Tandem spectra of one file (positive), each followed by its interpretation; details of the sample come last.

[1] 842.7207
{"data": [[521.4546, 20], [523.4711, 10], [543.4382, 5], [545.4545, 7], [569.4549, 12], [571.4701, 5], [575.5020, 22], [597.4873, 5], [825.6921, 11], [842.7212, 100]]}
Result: Lipid: TG 50:5 (C53H92O6, [M+NH4]+). RT = 9.9 min.
Fragment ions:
  842.7212 = C53H96NO6+ precursor
  825.6921 = C53H93O6+ (loss of NH3)
  597.4873 = C39H65O4+
  575.5020 = C37H67O4+
  571.4701 = C37H63O4+
  569.4549 = C37H61O4+
  545.4545 = C35H61O4+
  543.4382 = C35H59O4+
  523.4711 = C33H63O4+
  521.4546 = C33H61O4+

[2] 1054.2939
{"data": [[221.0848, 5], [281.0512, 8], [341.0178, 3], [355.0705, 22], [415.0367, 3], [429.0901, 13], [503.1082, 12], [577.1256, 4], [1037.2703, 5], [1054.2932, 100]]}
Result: No annotation. RT = 9.9 min

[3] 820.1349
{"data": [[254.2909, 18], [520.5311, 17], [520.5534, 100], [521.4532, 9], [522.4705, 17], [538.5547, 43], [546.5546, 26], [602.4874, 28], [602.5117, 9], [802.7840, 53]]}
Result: Unassigned. RT = 10.4 min

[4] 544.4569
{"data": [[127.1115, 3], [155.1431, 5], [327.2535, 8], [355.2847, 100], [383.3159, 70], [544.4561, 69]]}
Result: Likely formula C31H58O6 ([M+NH4]+, ion C31H62NO6+). Likely class: Glycerolipids. (p = 0.99). RT = 11.1 min.
Fragment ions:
  544.4561 = C31H62NO6+ precursor
  383.3159 = C23H43O4+ (loss of C8H19NO2)
  355.2847 = C21H39O4+ (loss of C10H23NO2)
  327.2535 = C19H35O4+
  155.1431 = C10H19O+

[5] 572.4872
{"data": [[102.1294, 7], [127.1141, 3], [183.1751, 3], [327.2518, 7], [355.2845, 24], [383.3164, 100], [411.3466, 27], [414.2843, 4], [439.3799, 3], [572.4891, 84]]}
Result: Lipid: TG 30:0 (C33H62O6, [M+NH4]+). RT = 11.2 min.
Fragment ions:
  572.4891 = C33H66NO6+ precursor
  411.3466 = C25H47O4+ (loss of C8H19NO2)
  383.3164 = C23H43O4+ (loss of C10H23NO2)
  355.2845 = C21H39O4+
  327.2518 = C19H35O4+

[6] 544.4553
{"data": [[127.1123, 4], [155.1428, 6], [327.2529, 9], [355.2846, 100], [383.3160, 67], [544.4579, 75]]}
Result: Likely formula C31H58O6 ([M+NH4]+, ion C31H62NO6+). (p = 0.99). RT = 11.3 min.
Fragment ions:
  544.4579 = C31H62NO6+ precursor
  383.3160 = C23H43O4+ (loss of C8H19NO2)
  355.2846 = C21H39O4+ (loss of C10H23NO2)
  327.2529 = C19H35O4+
  155.1428 = C10H19O+

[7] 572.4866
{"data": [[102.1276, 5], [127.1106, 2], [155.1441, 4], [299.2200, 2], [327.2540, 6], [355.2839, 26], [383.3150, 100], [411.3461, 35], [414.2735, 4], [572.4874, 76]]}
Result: triacylglycerol; TG 30:0; C33H62O6; [M+NH4]+. RT = 11.6 min.
Fragment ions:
  572.4874 = C33H66NO6+ precursor
  411.3461 = C25H47O4+ (loss of C8H19NO2)
  383.3150 = C23H43O4+ (loss of C10H23NO2)
  355.2839 = C21H39O4+
  327.2540 = C19H35O4+
  155.1441 = C10H19O+
  102.1276 = C6H16N+

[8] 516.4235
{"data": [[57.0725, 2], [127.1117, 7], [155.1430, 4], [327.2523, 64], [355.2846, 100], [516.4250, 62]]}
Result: Likely formula C29H54O6 ([M+NH4]+, ion C29H58NO6+). (p = 0.99). RT = 18.1 min.
Fragment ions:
  516.4250 = C29H58NO6+ precursor
  355.2846 = C21H39O4+ (loss of C8H19NO2)
  327.2523 = C19H35O4+ (loss of C10H23NO2)
  127.1117 = C8H15O+

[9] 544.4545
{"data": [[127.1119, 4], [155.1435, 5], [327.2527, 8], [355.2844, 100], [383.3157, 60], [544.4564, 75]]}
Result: Likely formula C31H58O6 ([M+NH4]+, ion C31H62NO6+). Likely class: Glycerolipids. (p = 0.99). RT = 18.1 min.
Fragment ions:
  544.4564 = C31H62NO6+ precursor
  383.3157 = C23H43O4+ (loss of C8H19NO2)
  355.2844 = C21H39O4+ (loss of C10H23NO2)
  327.2527 = C19H35O4+
  155.1435 = C10H19O+

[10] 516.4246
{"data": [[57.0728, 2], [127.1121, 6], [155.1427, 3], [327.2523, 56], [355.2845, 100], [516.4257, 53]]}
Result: Likely formula C29H54O6 ([M+NH4]+, ion C29H58NO6+). (p = 0.99). RT = 18.3 min.
Fragment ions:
  516.4257 = C29H58NO6+ precursor
  355.2845 = C21H39O4+ (loss of C8H19NO2)
  327.2523 = C19H35O4+ (loss of C10H23NO2)
  127.1121 = C8H15O+

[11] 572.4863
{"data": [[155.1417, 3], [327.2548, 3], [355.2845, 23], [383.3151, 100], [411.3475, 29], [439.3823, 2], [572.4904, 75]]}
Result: triacylglycerol; TG 30:0; C33H62O6; [M+NH4]+. RT = 18.3 min.
Fragment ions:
  572.4904 = C33H66NO6+ precursor
  411.3475 = C25H47O4+ (loss of C8H19NO2)
  383.3151 = C23H43O4+ (loss of C10H23NO2)
  355.2845 = C21H39O4+

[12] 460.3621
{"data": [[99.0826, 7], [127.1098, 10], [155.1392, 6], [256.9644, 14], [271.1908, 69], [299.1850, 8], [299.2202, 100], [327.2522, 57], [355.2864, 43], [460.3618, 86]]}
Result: Likely formula C25H46O6 ([M+NH4]+, ion C25H50NO6+). (p = 0.99). RT = 18.5 min.
Fragment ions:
  460.3618 = C25H50NO6+ precursor
  355.2864 = C21H39O4+ (loss of C4H11NO2)
  327.2522 = C19H35O4+ (loss of C6H15NO2)
  299.2202 = C17H31O4+ (loss of C8H19NO2)
  271.1908 = C15H27O4+ (loss of C10H23NO2)

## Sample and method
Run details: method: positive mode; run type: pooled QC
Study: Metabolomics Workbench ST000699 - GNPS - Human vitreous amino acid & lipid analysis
Keywords: Metabolomics Workbench, ST000699, MS analysis
